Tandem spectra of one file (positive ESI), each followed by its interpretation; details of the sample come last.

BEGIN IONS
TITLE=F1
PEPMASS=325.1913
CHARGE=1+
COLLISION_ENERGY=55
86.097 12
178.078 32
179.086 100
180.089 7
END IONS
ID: Ion formula C20H25N2O2+; adduct and structure open. It comes off at 1.1 min.
Assigned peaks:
86.097 C5H12N+
178.078 C14H10+•
179.086 C14H11+

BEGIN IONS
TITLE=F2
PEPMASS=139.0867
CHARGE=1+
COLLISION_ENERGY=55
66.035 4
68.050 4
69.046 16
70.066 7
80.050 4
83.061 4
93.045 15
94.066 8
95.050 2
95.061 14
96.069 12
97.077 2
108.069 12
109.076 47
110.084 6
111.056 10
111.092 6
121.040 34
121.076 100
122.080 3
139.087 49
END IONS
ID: Ion C7H11N2O+, likely [M+H]+ of C7H10N2O; structure open. It comes off at 1.1 min.
Assigned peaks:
66.035 C4H4N+ loss of C3H7NO
68.050 C4H6N+ loss of C3H5NO
69.046 C3H5N2+ loss of C4H6O
70.066 C4H8N+ loss of C3H3NO
93.045 C5H5N2+ loss of C2H6O
94.066 C6H8N+ loss of CH3NO
95.061 C5H7N2+ loss of C2H4O
108.069 C6H8N2+•
109.076 C6H9N2+ loss of CH2O
111.056 C5H7N2O+ loss of C2H4
111.092 C6H11N2+ loss of CO
121.076 C7H9N2+ loss of H2O
139.087 C7H11N2O+ (precursor)

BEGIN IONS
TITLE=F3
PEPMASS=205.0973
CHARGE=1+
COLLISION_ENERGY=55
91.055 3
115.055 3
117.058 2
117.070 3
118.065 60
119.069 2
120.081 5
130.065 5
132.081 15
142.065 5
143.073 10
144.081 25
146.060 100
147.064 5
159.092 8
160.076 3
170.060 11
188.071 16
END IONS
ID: [M+H]+ of Tryptophan (C11H12N2O2); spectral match. NC(Cc1c[nH]c2ccccc12)C(=O)O. It comes off at 1.2 min.
Assigned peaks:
91.055 C7H7+
115.055 C9H7+ loss of C2H6N2O2
117.070 C9H9+ loss of C2H4N2O2
118.065 C8H8N+ (*c1c[nH]c2ccccc12)
130.065 C9H8N+ indolylmethyl (quinolinium)
132.081 C9H10N+ (*Cc1c[nH]c2ccccc12)
142.065 C10H8N+ loss of CH5NO2
144.081 C10H10N+ loss of CH3NO2
146.060 C9H8NO+ loss of C2H5NO
159.092 C10H11N2+ tryptophan immonium
160.076 C10H10NO+ loss of CH3NO
170.060 C11H8NO+ loss of H2O + NH3
188.071 C11H10NO2+ loss of NH3

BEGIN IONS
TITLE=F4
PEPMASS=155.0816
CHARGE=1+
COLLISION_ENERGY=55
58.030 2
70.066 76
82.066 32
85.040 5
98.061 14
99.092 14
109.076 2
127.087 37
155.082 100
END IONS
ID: [M+H]+ of C7H10N2O2: Cyclo-prolylglycine, O=C1NCC(=O)N2CCCC12, or an isomer much like it. It comes off at 1.2 min.
Ranked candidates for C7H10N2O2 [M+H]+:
Cyclo-prolylglycine, O=C1NCC(=O)N2CCCC12: 0.92
not listed: 0.08
Assigned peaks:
70.066 C4H8N+ loss of C3H3NO2
82.066 C5H8N+ loss of C2H3NO2
85.040 C3H5N2O+ loss of C4H6O
98.061 C5H8NO+ loss of C2H3NO
99.092 C5H11N2+ loss of C2O2
127.087 C6H11N2O+ loss of CO
155.082 C7H11N2O2+ (precursor)

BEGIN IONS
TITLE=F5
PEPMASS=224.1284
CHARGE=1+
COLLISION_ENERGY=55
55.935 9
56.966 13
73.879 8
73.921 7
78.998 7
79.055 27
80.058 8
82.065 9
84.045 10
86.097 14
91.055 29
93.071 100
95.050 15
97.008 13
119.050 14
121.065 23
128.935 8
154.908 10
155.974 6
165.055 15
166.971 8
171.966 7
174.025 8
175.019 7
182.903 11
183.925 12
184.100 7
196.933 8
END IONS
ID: Ion formula C12H18NO3+; adduct and structure open. It comes off at 1.6 min.
Assigned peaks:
79.055 C6H7+
82.065 C5H8N+
84.045 C4H6NO+
86.097 C5H12N+
91.055 C7H7+
93.071 C7H9+
95.050 C6H7O+
119.050 C8H7O+
121.065 C8H9O+
165.055 C9H9O3+ loss of C3H9N

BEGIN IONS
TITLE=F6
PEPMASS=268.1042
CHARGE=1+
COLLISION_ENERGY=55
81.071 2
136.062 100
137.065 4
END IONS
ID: C10H13N5O4, seen as [M+H]+; assigned to Adenosine, Nc1ncnc2c1ncn2C1OC(CO)C(O)C1O. It comes off at 1.2 min.
Ranked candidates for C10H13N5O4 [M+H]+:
Adenosine, Nc1ncnc2c1ncn2C1OC(CO)C(O)C1O: 0.91
not listed: 0.09
Assigned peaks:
136.062 C5H6N5+ protonated adenine

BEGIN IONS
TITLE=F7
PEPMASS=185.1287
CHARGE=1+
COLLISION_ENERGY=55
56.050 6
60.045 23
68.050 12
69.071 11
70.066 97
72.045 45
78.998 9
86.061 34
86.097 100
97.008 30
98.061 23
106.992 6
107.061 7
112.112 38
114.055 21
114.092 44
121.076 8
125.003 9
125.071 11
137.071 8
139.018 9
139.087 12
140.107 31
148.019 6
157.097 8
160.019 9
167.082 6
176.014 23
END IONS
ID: Ion formula C9H17N2O2+; adduct and structure open. It comes off at 1.3 min.
Ranked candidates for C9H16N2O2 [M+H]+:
3-methyl-6-(2-methylpropyl)piperazine-2,5-dione, CC(C)CC1NC(=O)C(C)NC1=O: 0.16
not listed: 0.84
Assigned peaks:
56.050 C3H6N+
60.045 C2H6NO+
68.050 C4H6N+
69.071 C5H9+
70.066 C4H8N+
72.045 C3H6NO+
86.061 C4H8NO+ loss of C5H9NO
86.097 C5H12N+ loss of C4H5NO2
98.061 C5H8NO+ loss of C4H9NO
107.061 C6H7N2+ loss of C3H10O2
112.112 C7H14N+ loss of C2H3NO2
114.055 C5H8NO2+ loss of C4H9N
114.092 C6H12NO+ loss of C3H5NO
121.076 C7H9N2+ loss of C2H8O2
125.071 C6H9N2O+ loss of C3H8O
137.071 C7H9N2O+ loss of C2H8O
139.087 C7H11N2O+ loss of C2H6O
140.107 C8H14NO+ loss of CH3NO
157.097 C7H13N2O2+ loss of C2H4

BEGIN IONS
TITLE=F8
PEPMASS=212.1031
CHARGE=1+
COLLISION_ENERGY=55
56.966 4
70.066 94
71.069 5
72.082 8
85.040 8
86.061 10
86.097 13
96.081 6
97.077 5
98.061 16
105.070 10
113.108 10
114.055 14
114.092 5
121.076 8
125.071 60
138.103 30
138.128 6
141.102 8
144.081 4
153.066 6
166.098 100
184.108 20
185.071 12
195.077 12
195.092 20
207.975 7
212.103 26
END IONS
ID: Ion C9H14N3O3+, likely [M+H]+ of C9H13N3O3; structure open. Likely class: Carboxylic acids and derivatives. It comes off at 1.1 min.
Assigned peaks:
70.066 C4H8N+
72.082 C4H10N+
85.040 C3H5N2O+
86.061 C4H8NO+
86.097 C5H12N+
96.081 C6H10N+
97.077 C5H9N2+
98.061 C5H8NO+
105.070 C8H9+
113.108 C6H13N2+ loss of C3HNO3
114.055 C5H8NO2+ loss of C4H6N2O
114.092 C6H12NO+ loss of C3H2N2O2
121.076 C7H9N2+ loss of C2H5NO3
125.071 C6H9N2O+ loss of C3H5NO2
138.103 C7H12N3+ loss of C2H2O3
141.102 C7H13N2O+ loss of C2HNO2
153.066 C7H9N2O2+ loss of C2H5NO
166.098 C8H12N3O+ loss of CH2O2
184.108 C8H14N3O2+ loss of CO
195.077 C9H11N2O3+ loss of NH3
212.103 C9H14N3O3+ (precursor)

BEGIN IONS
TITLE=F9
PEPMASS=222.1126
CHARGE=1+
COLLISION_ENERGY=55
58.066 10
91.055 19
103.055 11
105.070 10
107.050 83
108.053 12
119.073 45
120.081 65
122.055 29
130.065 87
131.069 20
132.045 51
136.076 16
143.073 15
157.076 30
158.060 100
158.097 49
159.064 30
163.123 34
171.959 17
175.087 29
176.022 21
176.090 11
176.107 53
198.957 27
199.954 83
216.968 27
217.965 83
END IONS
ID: Ion formula C12H16NO3+; adduct and structure open. It comes off at 1.2 min.
Assigned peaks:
58.066 C3H8N+
91.055 C7H7+
103.055 C8H7+
105.070 C8H9+
107.050 C7H7O+
119.073 C8H9N+•
120.081 C8H10N+
130.065 C9H8N+ loss of C3H8O3
132.045 C8H6NO+ loss of C4H10O2
136.076 C8H10NO+ loss of C4H6O2
143.073 C10H9N+•
158.060 C10H8NO+ loss of C2H8O2
158.097 C11H12N+ loss of CH2O2 + H2O
176.107 C11H14NO+ loss of CH2O2

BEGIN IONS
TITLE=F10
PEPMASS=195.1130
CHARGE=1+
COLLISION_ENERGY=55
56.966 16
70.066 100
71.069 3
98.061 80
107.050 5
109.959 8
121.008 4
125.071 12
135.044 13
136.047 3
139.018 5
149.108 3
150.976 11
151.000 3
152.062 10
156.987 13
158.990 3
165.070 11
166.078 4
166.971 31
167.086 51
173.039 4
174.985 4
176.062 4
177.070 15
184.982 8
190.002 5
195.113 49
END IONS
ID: Ion formula C10H15N2O2+; adduct and structure open. It comes off at 2.1 min.
Assigned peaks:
70.066 C4H8N+
98.061 C5H8NO+ loss of C5H7NO
107.050 C7H7O+ loss of C3H8N2O
125.071 C6H9N2O+ loss of C4H6O
135.044 C8H7O2+ loss of C2H8N2
195.113 C10H15N2O2+ (precursor)

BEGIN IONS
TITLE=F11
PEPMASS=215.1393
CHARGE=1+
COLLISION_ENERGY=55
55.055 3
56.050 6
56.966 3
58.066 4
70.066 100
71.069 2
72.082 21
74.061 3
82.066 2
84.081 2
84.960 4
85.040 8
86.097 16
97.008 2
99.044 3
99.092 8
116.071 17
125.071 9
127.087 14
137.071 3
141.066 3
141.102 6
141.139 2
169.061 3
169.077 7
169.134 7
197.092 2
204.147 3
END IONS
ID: Ion C10H19N2O3+, likely [M+H]+ of C10H18N2O3; structure open. It comes off at 1.2 min.
Assigned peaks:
56.050 C3H6N+
70.066 C4H8N+
72.082 C4H10N+
85.040 C3H5N2O+
86.097 C5H12N+
99.092 C5H11N2+
116.071 C5H10NO2+ loss of C5H9NO
125.071 C6H9N2O+ loss of C4H10O2
127.087 C6H11N2O+ loss of C4H8O2
141.102 C7H13N2O+ loss of C3H6O2
169.134 C9H17N2O+ loss of CH2O2

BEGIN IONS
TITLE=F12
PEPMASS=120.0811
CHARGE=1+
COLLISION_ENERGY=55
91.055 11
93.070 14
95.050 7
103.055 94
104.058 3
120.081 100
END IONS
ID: Ion formula C8H10N+; adduct and structure open. Possibly formed in the source. It comes off at 1.2 min.
Assigned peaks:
91.055 C7H7+ loss of CH3N
93.070 C7H9+ loss of HCN
103.055 C8H7+ loss of NH3
120.081 C8H10N+ (precursor)

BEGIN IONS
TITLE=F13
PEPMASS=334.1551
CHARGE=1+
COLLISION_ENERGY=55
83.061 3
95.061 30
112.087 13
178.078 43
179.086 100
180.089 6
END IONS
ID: Ion C20H20N3O2+, likely [M+H]+ of C20H19N3O2; structure open. It comes off at 1.1 min.
Ranked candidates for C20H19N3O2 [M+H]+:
O=C(NCCc1cnc[nH]1)OCC1c2ccccc2-c2ccccc21: 0.30
not listed: 0.70
Assigned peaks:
95.061 C5H7N2+
112.087 C5H10N3+
178.078 C14H10+•
179.086 C14H11+

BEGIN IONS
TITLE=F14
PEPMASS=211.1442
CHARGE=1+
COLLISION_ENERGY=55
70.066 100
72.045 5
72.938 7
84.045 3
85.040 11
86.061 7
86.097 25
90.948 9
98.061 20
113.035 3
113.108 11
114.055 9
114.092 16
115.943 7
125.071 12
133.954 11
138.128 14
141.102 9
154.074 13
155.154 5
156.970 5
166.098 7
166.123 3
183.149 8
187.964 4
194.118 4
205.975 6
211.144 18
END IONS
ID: Formula C11H18N2O2, ion [M+H]+. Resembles Cyclo(proline-leucine) (CC(C)CC1NC(=O)C2CCCN2C1=O) but not peak for peak; possibly an isomer. It comes off at 1.3 min.
Assigned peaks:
70.066 C4H8N+
72.045 C3H6NO+
86.097 C5H12N+
98.061 C5H8NO+
114.092 C6H12NO+ loss of C5H7NO
138.128 C9H16N+ loss of C2H3NO2
154.074 C7H10N2O2+•
155.154 C9H19N2+ loss of C2O2
183.149 C10H19N2O+ loss of CO
194.118 C11H16NO2+ loss of NH3
211.144 C11H19N2O2+ (precursor)

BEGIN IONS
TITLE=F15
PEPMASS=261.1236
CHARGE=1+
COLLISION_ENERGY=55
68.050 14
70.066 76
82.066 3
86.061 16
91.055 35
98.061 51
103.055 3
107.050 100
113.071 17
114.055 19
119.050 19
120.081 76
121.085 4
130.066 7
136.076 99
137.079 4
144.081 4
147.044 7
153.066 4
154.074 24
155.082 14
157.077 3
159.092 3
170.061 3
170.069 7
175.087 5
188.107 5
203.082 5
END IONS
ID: [M+H]+ of C14H16N2O3. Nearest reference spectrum cyclo(tyrosyl-prolyl), O=C1C(Cc2ccc(O)cc2)N=C(O)C2CCCN12; the fit is partial, so an isomer is as likely. It comes off at 1.2 min.
Assigned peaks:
70.066 C4H8N+
91.055 C7H7+
98.061 C5H8NO+
107.050 C7H7O+
113.071 C5H9N2O+
114.055 C5H8NO2+
119.050 C8H7O+
136.076 C8H10NO+
147.044 C9H7O2+
153.066 C7H9N2O2+
154.074 C7H10N2O2+•
155.082 C7H11N2O2+
188.107 C12H14NO+ loss of C2H3NO2

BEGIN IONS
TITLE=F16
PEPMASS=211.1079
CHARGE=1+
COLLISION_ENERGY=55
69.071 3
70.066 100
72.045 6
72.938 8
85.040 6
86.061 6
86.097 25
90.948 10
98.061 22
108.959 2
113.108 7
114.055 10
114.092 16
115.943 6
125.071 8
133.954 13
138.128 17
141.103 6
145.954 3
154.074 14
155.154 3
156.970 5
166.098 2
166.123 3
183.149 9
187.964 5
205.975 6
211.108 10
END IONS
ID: Ion C10H15N2O3+, likely [M+H]+ of C10H14N2O3; structure open. Likely class: Carboxylic acids and derivatives. It comes off at 1.5 min.
Ranked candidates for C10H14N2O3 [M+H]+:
Cyclic-Pro-hyp, O=C1C2CC(O)CN2C(=O)C2CCCN12: 0.22
not listed: 0.78
Assigned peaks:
70.066 C4H8N+
72.045 C3H6NO+
85.040 C3H5N2O+
86.061 C4H8NO+
86.097 C5H12N+
98.061 C5H8NO+
113.108 C6H13N2+ loss of C4H2O3
114.055 C5H8NO2+ loss of C5H7NO
114.092 C6H12NO+ loss of C4H3NO2
125.071 C6H9N2O+ loss of C4H6O2
141.103 C7H13N2O+ loss of C3H2O2
154.074 C7H10N2O2+•
211.108 C10H15N2O3+ (precursor)

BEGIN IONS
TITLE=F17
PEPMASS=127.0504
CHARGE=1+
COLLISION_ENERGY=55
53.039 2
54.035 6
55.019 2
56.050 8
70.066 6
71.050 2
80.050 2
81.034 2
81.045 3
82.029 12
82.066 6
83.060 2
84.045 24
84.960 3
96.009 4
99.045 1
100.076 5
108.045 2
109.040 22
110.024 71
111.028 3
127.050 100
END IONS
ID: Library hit: Thymine; C5H6N2O2; [M+H]+; Cc1cnc(O)nc1O. It comes off at 1.2 min.
Assigned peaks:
54.035 C3H4N+ loss of C2H3NO2
56.050 C3H6N+ loss of C2HNO2
81.045 C4H5N2+ loss of CH2O2
82.029 C4H4NO+ loss of CH3NO
84.045 C4H6NO+ loss of HNCO
109.040 C5H5N2O+ loss of H2O
110.024 C5H4NO2+ loss of NH3
127.050 C5H7N2O2+ (precursor)

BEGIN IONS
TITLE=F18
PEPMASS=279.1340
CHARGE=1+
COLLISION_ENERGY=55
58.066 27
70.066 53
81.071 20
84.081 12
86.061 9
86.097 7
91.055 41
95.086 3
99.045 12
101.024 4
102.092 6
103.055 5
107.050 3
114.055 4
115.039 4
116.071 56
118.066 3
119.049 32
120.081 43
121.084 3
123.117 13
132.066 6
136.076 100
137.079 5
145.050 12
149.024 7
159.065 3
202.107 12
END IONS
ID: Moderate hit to tyrosyl-proline, NC(Cc1ccc(O)cc1)C(=O)N1CCCC1C(=O)O; C14H18N2O4 as [M+H]+. The formula is firmer than the structure. It comes off at 1.1 min.
Assigned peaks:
70.066 C4H8N+
84.081 C5H10N+
86.097 C5H12N+
91.055 C7H7+
114.055 C5H8NO2+
116.071 C5H10NO2+
118.066 C8H8N+
119.049 C8H7O+
120.081 C8H10N+
136.076 C8H10NO+
149.024 C8H5O3+

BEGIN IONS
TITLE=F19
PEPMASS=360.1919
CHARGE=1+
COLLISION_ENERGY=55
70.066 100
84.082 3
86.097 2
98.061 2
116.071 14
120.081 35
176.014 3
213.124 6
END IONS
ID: Ion C19H26N3O4+, likely [M+H]+ of C19H25N3O4; structure open. Likely class: Polypeptides. It comes off at 1.2 min.
Ranked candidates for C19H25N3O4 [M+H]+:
Phe-Pro-Pro, NC(Cc1ccccc1)C(=O)N1CCCC1C(=O)N1CCCC1C(=O)O: 0.31
not listed: 0.69
Assigned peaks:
70.066 C4H8N+
116.071 C5H10NO2+
120.081 C8H10N+
213.124 C10H17N2O3+

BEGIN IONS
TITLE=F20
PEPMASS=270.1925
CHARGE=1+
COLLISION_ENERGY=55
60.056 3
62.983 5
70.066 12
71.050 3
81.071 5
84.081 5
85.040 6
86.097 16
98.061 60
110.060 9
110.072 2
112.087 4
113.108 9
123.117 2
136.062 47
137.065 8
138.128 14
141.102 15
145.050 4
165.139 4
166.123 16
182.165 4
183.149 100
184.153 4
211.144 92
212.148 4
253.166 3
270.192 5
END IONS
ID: Ion C12H24N5O2+, likely [M+H]+ of C12H23N5O2; structure open. Likely class: Carboxylic acids and derivatives. It comes off at 1.1 min.
Ranked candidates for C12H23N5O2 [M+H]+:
cyclo(L-Leu-Arg), CC(C)CC1NC(=O)C(CCCNC(=N)N)NC1=O: 0.44
CCC(C)C1NC(=O)C(CCCNC(=N)N)NC1=O (in silico): 0.07
not listed: 0.49
Assigned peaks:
70.066 C4H8N+
81.071 C6H9+
84.081 C5H10N+
85.040 C3H5N2O+
86.097 C5H12N+
98.061 C5H8NO+
110.060 C6H8NO+
113.108 C6H13N2+
136.062 C5H6N5+
138.128 C9H16N+
141.102 C7H13N2O+
165.139 C10H17N2+
166.123 C10H16NO+
182.165 C10H20N3+ loss of C2H4N2O2
183.149 C10H19N2O+ loss of C2H5N3O
211.144 C11H19N2O2+ loss of CH5N3
270.192 C12H24N5O2+ (precursor)

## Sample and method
Source: Bacteroides thetaiotaomicron
MS platform: Thermo Q-Exactive HF
Method: Fmoc-derivatization-LC-HRMS
Material: microbial cells
Strain: ATCC 29148
Treatment: 13C-labelled inulin tracer
Time: 24 h
Dataset: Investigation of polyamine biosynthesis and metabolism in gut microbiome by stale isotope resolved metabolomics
